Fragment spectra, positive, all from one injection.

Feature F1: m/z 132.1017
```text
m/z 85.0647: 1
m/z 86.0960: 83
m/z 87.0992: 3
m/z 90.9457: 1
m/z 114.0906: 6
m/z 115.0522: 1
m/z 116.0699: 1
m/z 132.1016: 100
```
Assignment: Ion C6H14NO2+, likely [M+H]+ of C6H13NO2; structure open. Class: Carboxylic acids and derivatives. Estimated probability 0.98. RT 18 s.
Peak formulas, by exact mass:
  86.0960 = C5H12N+ (loss of CH2O2)
  114.0906 = C6H12NO+ (loss of H2O)
  132.1016 = C6H14NO2+ precursor
Chance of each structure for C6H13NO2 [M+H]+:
  2-(propylamino)propanoic acid, CCCNC(C)C(=O)O: 10%
  Leucine, CC(C)CC(N)C(=O)O: 9%
  other: 81%

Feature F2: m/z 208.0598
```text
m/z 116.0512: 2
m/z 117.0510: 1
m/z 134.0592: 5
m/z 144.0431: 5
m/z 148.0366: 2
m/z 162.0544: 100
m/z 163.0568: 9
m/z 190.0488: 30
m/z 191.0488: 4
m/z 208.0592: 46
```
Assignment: Ion C10H10NO4+, likely [M+H]+ of C10H9NO4; structure open. Estimated probability 0.98. RT 109 s.
Peak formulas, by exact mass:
  134.0592 = C8H8NO+ (loss of C2H2O3)
  162.0544 = C9H8NO2+ (loss of CH2O2)
  190.0488 = C10H8NO3+ (loss of H2O)
  208.0592 = C10H10NO4+ precursor
Chance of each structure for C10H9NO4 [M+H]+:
  2-(6-hydroxy-2-oxo-1,3-dihydroindol-3-yl)acetic acid, O=C(O)CC1C(=O)Nc2cc(O)ccc21: 8%
  2-(7-hydroxy-2-oxo-1,3-dihydroindol-3-yl)acetic acid, O=C(O)CC1C(=O)Nc2c(O)cccc21: 7%
  2-(5-hydroxy-2-oxo-1,3-dihydroindol-3-yl)acetic acid, O=C(O)CC1C(=O)Nc2ccc(O)cc21 (in silico): 5%
  other: 80%

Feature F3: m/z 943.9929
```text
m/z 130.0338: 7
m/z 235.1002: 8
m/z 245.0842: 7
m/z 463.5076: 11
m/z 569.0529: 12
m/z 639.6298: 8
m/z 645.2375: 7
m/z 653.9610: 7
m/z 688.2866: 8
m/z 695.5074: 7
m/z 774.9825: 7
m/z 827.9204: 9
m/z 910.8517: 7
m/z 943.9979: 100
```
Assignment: Not annotated. RT 111 s.

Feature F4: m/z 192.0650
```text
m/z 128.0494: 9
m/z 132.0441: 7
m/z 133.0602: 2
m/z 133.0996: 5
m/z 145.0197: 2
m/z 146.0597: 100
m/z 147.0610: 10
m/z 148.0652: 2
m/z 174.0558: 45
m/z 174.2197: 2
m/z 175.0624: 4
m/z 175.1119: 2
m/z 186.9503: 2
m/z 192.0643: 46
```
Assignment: Ion C10H10NO3+, likely [M+H]+ of C10H9NO3; structure open. Estimated probability 0.98. RT 130 s.
Peak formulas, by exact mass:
  128.0494 = C9H6N+ (loss of CH2O2 + H2O)
  132.0441 = C8H6NO+ (loss of C2H4O2)
  146.0597 = C9H8NO+ (loss of CH2O2)
  174.0558 = C10H8NO2+ (loss of H2O)
  192.0643 = C10H10NO3+ precursor
Chance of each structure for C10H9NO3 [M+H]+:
  (2-oxo-2,3-dihydro-1H-indol-3-yl)acetic acid, O=C(O)CC1C(O)=Nc2ccccc21: 40%
  5-hydroxyindole-3-acetic acid, O=C(O)Cc1c[nH]c2ccc(O)cc12: 5%
  other: 55%

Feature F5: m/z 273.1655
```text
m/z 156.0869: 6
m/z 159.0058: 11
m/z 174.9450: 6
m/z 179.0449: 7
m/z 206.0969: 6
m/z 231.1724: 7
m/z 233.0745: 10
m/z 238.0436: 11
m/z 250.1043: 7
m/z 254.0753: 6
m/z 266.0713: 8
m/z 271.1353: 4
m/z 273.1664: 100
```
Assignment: Not annotated. RT 154 s.

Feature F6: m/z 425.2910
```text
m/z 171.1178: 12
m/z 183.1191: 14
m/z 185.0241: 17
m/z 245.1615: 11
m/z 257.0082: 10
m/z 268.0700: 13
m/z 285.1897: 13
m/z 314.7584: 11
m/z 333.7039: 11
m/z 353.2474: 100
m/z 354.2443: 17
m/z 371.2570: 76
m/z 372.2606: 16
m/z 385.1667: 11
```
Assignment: Ion formula C24H41O6+; adduct and structure open. Class: Steroids and steroid derivatives. Estimated probability 0.91. RT 272 s.
Peak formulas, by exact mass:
  171.1178 = C13H15+
  353.2474 = C24H33O2+ (loss of H8O4)
  371.2570 = C24H35O3+ (loss of 3 H2O)

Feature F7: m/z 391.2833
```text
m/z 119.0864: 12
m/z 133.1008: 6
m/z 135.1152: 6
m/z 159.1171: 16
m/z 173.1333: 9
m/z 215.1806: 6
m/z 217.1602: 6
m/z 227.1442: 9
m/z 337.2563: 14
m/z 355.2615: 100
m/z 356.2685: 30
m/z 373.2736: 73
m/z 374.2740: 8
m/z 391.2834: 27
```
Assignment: Ion formula C24H39O4+; adduct and structure open. Class: Steroids and steroid derivatives. Estimated probability 1.00. RT 283 s.
Peak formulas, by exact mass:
  119.0864 = C9H11+
  133.1008 = C10H13+
  159.1171 = C12H15+
  173.1333 = C13H17+
  215.1806 = C16H23+
  217.1602 = C15H21O+
  355.2615 = C24H35O2+ (loss of 2 H2O)
  373.2736 = C24H37O3+ (loss of H2O)
  391.2834 = C24H39O4+ precursor

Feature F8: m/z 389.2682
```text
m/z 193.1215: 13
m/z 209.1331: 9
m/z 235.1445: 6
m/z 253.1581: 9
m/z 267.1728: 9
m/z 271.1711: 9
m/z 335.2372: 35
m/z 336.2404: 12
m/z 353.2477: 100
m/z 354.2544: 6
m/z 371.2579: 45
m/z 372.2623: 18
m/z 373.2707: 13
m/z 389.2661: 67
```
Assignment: Ion formula C24H37O4+; adduct and structure open. Class: Steroids and steroid derivatives. Estimated probability 1.00. RT 290 s.
Peak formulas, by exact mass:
  193.1215 = C12H17O2+
  209.1331 = C16H17+
  271.1711 = C18H23O2+
  335.2372 = C24H31O+ (loss of 3 H2O)
  353.2477 = C24H33O2+ (loss of 2 H2O)
  371.2579 = C24H35O3+ (loss of H2O)
  389.2661 = C24H37O4+ precursor

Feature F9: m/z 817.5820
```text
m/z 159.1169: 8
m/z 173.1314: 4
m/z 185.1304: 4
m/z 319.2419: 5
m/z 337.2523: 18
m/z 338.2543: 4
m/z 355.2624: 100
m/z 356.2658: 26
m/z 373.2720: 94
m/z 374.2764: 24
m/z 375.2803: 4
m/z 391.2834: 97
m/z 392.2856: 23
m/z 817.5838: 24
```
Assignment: Ion formula C48H81O10+; adduct and structure open. Class: Steroids and steroid derivatives. Estimated probability 1.00. RT 294 s.
Peak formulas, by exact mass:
  159.1169 = C12H15+
  173.1314 = C13H17+
  319.2419 = C24H31+
  337.2523 = C24H33O+
  355.2624 = C24H35O2+
  373.2720 = C24H37O3+
  391.2834 = C24H39O4+
  817.5838 = C48H81O10+ precursor

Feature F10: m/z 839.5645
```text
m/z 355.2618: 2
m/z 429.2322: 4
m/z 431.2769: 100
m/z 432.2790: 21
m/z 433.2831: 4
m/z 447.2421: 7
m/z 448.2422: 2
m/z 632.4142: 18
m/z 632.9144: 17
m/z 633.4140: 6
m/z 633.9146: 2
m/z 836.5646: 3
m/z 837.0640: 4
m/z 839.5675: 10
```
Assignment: Ion formula C48H80NaO10+; adduct and structure open. Class: Steroids and steroid derivatives. Estimated probability 1.00. RT 294 s.
Peak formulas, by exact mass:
  447.2421 = C25H35O7+
  633.4140 = C38H58NaO6+
  839.5675 = C48H80NaO10+ precursor

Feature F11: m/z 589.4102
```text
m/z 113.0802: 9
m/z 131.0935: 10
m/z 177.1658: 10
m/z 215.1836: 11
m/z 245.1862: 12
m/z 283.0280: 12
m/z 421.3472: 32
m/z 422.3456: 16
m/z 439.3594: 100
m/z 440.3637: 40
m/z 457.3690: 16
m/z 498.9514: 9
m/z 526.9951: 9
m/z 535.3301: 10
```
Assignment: Ion formula C35H57O7+; adduct and structure open. Estimated probability 0.94. RT 341 s.
Peak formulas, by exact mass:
  421.3472 = C30H45O+
  439.3594 = C30H47O2+
  457.3690 = C30H49O3+

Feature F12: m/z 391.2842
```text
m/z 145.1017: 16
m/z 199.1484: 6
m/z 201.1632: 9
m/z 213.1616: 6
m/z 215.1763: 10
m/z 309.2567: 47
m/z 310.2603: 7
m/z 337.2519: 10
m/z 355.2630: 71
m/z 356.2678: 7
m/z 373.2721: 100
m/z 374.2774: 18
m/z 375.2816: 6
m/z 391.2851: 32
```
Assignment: [M+H]+ of C24H38O4. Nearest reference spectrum 12-Ketolithocholic acid, CC(CCC(=O)O)C1CCC2C3CCC4CC(O)CCC4(C)C3CC(=O)C12C; the fit is partial, so an isomer is as likely. Class: Steroids and steroid derivatives. RT 356 s.
Peak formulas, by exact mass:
  145.1017 = C11H13+
  199.1484 = C15H19+
  201.1632 = C15H21+
  309.2567 = C23H33+ (loss of CH6O4)
  337.2519 = C24H33O+ (loss of 3 H2O)
  355.2630 = C24H35O2+ (loss of 2 H2O)
  373.2721 = C24H37O3+ (loss of H2O)
  391.2851 = C24H39O4+ precursor

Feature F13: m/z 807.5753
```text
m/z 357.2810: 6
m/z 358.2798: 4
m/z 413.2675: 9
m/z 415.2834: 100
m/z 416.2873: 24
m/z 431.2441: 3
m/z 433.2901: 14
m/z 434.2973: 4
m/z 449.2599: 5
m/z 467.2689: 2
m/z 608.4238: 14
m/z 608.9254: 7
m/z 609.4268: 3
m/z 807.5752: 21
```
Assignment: Ion formula C48H80NaO8+; adduct and structure open. Class: Steroids and steroid derivatives. Estimated probability 1.00. RT 387 s.
Peak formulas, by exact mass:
  357.2810 = C24H37O2+
  807.5752 = C48H80NaO8+ precursor

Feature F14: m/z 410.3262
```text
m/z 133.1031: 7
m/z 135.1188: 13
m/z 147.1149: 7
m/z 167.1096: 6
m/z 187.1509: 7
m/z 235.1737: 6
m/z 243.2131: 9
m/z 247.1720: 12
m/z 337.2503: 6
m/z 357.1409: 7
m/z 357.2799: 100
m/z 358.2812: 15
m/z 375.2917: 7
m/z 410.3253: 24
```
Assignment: Ion formula C24H44NO4+; adduct and structure open. Class: Steroids and steroid derivatives. Estimated probability 1.00. RT 387 s.
Peak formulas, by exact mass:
  357.2799 = C24H37O2+ (loss of 2 H2O + NH3)
  375.2917 = C24H39O3+ (loss of H2O + NH3)
  410.3253 = C24H44NO4+ precursor

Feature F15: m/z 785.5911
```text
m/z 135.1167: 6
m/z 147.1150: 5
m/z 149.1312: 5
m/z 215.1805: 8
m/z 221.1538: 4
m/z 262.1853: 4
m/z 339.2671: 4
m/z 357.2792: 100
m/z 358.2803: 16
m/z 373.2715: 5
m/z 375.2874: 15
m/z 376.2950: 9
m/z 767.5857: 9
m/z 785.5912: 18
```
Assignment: Ion formula C48H81O8+; adduct and structure open. Estimated probability 1.00. RT 388 s.
Peak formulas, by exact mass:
  135.1167 = C10H15+
  215.1805 = C16H23+
  221.1538 = C14H21O2+
  339.2671 = C24H35O+
  357.2792 = C24H37O2+
  373.2715 = C24H37O3+
  375.2874 = C24H39O3+
  767.5857 = C48H79O7+ (loss of H2O)
  785.5912 = C48H81O8+ precursor
Chance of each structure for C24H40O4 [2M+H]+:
  Deoxycholic acid, CC(CCC(=O)O)C1CCC2C3CCC4CC(O)CCC4(C)C3CC(O)C12C: 30%
  ChenoDeoxyCholic acid, CC(CCC(=O)O)C1CCC2C3C(O)CC4CC(O)CCC4(C)C3CCC12C: 13%
  Isodeoxycholic acid, CC(CCC(=O)O)C1CCC2C3C(O)CC4CCCCC4(C)C3CC(O)C12C: 11%
  CC(CCC(=O)O)C1CCC2C3CCC4CC(O)CCC4(C)C3C(O)CC12C: 9%
  1beta,3alpha-Dihydroxy-5beta-cholan-24-oic Acid, CC(CCC(=O)O)C1CCC2C3CCC4CC(O)CC(O)C4(C)C3CCC12C: 6%
  other: 31%

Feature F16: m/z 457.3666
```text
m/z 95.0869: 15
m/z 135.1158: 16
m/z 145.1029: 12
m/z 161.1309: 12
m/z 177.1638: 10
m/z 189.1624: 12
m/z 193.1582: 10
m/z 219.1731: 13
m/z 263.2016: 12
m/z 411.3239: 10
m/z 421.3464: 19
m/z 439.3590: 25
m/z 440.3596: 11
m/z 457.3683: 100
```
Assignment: Ion C30H49O3+, likely [M+H]+ of C30H48O3; structure open. Estimated probability 0.91. RT 417 s.
Peak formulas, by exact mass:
  95.0869 = C7H11+
  177.1638 = C13H21+
  193.1582 = C13H21O+
  219.1731 = C15H23O+
  263.2016 = C17H27O2+
  411.3239 = C28H43O2+ (loss of C2H6O)
  421.3464 = C30H45O+ (loss of 2 H2O)
  439.3590 = C30H47O2+ (loss of H2O)
  457.3683 = C30H49O3+ precursor

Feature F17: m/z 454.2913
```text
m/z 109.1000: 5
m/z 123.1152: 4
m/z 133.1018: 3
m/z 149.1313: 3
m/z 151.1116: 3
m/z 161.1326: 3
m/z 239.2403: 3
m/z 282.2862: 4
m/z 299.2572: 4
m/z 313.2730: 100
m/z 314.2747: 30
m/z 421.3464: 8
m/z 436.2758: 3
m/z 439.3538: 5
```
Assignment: Lipid: LPE 16:0 (C21H44NO7P, [M+H]+). RT 423 s.
Peak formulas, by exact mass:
  299.2572 = C18H35O3+
  313.2730 = C19H37O3+

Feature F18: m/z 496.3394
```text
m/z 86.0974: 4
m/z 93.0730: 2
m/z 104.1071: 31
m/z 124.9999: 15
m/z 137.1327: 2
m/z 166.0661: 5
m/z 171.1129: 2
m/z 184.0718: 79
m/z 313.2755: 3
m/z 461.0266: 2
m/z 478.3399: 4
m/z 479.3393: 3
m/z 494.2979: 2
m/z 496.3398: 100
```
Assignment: lysophosphatidylcholine; LPC 16:0; C24H50NO7P; [M+H]+. Branching and the place of the chain on the backbone are not determined. RT 434 s.
Peak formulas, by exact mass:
  86.0974 = C5H12N+
  104.1071 = C5H14NO+
  124.9999 = C2H6O4P+
  166.0661 = C12H8N+
  496.3398 = C24H51NO7P+ precursor

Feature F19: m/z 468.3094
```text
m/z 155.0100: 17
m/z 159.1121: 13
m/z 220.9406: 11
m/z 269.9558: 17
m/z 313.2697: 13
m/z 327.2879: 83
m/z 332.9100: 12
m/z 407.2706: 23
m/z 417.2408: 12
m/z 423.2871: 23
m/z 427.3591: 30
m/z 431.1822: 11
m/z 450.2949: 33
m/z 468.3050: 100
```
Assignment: LPE 17:0, C22H46NO7P, [M+H]+; lysophosphatidylethanolamine by its class-specific fragments. RT 458 s.
Peak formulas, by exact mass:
  155.0100 = C3H8O5P+
  327.2879 = C20H39O3+
  423.2871 = C21H44O6P+ (loss of CH3NO)
  468.3050 = C22H47NO7P+ precursor

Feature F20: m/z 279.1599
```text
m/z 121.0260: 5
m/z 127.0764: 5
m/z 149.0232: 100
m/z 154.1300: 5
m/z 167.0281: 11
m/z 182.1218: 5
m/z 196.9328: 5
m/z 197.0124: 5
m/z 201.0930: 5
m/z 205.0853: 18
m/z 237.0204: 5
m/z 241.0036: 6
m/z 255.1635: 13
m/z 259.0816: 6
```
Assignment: Ion C16H23O4+, likely [M+H]+ of C16H22O4; structure open. Class: Benzene and substituted derivatives. Estimated probability 0.99. RT 464 s.
Peak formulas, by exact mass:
  127.0764 = C7H11O2+
  149.0232 = C8H5O3+
  205.0853 = C12H13O3+ (loss of C4H10O)
Chance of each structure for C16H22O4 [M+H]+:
  Dibutyl phthalate, CCCCOC(=O)c1ccccc1C(=O)OCCCC: 16%
  Butyl isobutyl phthalate, CCCCOC(=O)c1ccccc1C(=O)OCC(C)C: 10%
  Diisobutyl phthalate, CC(C)COC(=O)c1ccccc1C(=O)OCC(C)C: 3%
  Octyl hydrogen phthalate, CCCCCCCCOC(=O)c1ccccc1C(=O)O: 3%
  other: 68%

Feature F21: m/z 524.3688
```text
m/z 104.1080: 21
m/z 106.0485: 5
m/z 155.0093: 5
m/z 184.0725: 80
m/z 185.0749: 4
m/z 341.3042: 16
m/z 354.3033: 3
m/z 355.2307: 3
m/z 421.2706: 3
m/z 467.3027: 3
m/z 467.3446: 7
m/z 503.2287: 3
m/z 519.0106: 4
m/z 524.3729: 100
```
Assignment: Level 3: LPC 18:0 | C26H54NO7P | [M+H]+. RT 490 s.
Peak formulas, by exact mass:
  104.1080 = C5H14NO+
  184.0725 = C5H15NO4P+
  341.3042 = C21H41O3+
  524.3729 = C26H55NO7P+ precursor

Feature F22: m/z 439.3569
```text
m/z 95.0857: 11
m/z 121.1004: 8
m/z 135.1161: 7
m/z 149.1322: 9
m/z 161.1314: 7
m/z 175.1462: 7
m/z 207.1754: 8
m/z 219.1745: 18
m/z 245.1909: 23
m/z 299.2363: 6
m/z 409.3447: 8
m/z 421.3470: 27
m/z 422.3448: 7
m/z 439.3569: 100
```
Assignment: Ion formula C30H47O2+; adduct and structure open. Estimated probability 1.00. RT 512 s.
Peak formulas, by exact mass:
  95.0857 = C7H11+
  121.1004 = C9H13+
  135.1161 = C10H15+
  149.1322 = C11H17+
  207.1754 = C14H23O+
  219.1745 = C15H23O+
  245.1909 = C17H25O+
  299.2363 = C21H31O+
  409.3447 = C29H45O+ (loss of CH2O)
  421.3470 = C30H45O+ (loss of H2O)
  439.3569 = C30H47O2+ precursor

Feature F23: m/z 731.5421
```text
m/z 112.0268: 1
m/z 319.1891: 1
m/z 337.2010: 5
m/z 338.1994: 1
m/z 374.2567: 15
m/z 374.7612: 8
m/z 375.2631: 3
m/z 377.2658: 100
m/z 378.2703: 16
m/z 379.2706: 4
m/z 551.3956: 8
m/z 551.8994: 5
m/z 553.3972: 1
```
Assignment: Ion formula C42H76NaO8+; adduct and structure open. Estimated probability 0.99. RT 530 s.
Peak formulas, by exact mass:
  377.2658 = C21H38NaO4+

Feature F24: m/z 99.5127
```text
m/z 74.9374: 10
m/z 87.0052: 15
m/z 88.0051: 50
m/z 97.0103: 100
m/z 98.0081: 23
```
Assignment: Unknown. RT 568 s.

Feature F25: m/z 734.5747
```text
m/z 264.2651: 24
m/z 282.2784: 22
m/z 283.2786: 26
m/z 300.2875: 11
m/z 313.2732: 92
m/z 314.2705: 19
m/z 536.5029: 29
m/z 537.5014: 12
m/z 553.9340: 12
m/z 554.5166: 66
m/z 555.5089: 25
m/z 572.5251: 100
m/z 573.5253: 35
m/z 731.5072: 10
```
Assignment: Ion C40H80NO10+, likely [M+H]+ of C40H79NO10; structure open. Estimated probability 0.90. RT 697 s.
Peak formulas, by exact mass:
  282.2784 = C18H36NO+
  313.2732 = C19H37O3+
  314.2705 = C18H36NO3+
  536.5029 = C34H66NO3+
  537.5014 = C38H65O+
  554.5166 = C34H68NO4+
  572.5251 = C34H70NO5+
  573.5253 = C38H69O3+

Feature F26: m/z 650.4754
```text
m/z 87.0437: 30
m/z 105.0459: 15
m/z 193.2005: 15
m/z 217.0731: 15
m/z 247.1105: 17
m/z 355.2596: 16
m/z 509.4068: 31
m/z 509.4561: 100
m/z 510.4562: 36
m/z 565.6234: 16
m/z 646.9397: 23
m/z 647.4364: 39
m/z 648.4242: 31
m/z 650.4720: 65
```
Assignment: Lipid: PE 29:0 (C34H68NO8P, [M+H]+). RT 732 s.
Peak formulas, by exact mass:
  87.0437 = C4H7O2+
  355.2596 = C17H40O5P+
  509.4561 = C32H61O4+
  650.4720 = C34H69NO8P+ precursor

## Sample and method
Source: Mus musculus
Acquired on: maXis
Preparation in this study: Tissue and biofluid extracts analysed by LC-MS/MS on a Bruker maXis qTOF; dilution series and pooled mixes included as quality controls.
This injection: material: feces
Project: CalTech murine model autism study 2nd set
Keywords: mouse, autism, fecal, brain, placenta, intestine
